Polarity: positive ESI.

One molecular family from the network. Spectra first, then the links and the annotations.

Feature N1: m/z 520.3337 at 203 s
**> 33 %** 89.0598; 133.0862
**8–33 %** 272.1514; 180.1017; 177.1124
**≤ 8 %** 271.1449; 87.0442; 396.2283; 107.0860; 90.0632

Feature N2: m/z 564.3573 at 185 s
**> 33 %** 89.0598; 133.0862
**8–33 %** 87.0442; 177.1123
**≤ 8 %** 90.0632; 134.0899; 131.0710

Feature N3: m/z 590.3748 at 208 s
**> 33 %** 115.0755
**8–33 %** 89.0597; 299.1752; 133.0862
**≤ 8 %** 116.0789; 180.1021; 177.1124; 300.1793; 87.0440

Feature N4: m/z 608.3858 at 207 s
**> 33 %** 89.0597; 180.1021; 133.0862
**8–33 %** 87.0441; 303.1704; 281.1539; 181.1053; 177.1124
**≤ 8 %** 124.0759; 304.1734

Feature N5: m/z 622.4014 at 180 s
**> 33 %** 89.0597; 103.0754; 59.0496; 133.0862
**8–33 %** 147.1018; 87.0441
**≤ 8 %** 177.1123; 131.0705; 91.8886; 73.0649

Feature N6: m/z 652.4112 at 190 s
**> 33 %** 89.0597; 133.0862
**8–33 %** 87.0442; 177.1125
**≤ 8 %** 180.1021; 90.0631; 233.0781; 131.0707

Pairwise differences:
N6 vs N2: delta m/z 88.0539, +C4H8O2
N6 vs N1: delta m/z 132.0775, +C6H12O3
N6 vs N4: delta m/z 44.0254, +C2H4O
N6 vs N5: delta m/z 30.0098, +CH2O
N3 vs N2: delta m/z 26.0175, +C2H2

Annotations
N6: Peaks explained: 133.0862 C6H13O3+, 89.0597 C4H9O2+. Level 3: C28H58O15 | [M+NH4]+ | HO-PEG14-OH or isomer | C(COCCOCCO)OCCOCCOCCOCCOCCOCCOCCOCCOCCOCCOCCO
N2: [M+NH4]+ of C24H50O13. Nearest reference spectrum dodecaethylene glycol, C(COCCOCCOCCO)OCCOCCOCCOCCOCCOCCOCCOCCO; the fit is partial, so an isomer is as likely.
N1: Assigned ions: 177.1124 C8H17O4+, 133.0862 C6H13O3+, 89.0598 C4H9O2+. Formula C22H46O12, ion [M+NH4]+. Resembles undecaethylene glycol (OCCOCCOCCOCCOCCOCCOCCOCCOCCOCCOCCO) but not peak for peak; possibly an isomer.
N4: Composition C26H58NO14+; not identified further.
N5: N6 -CH2O, so C27H56O14 as [M+NH4]+; structure inferred from the neighbour only.
N3: C26H56NO13+; most likely C26H52O13 as [M+NH4]+. No structure assigned.
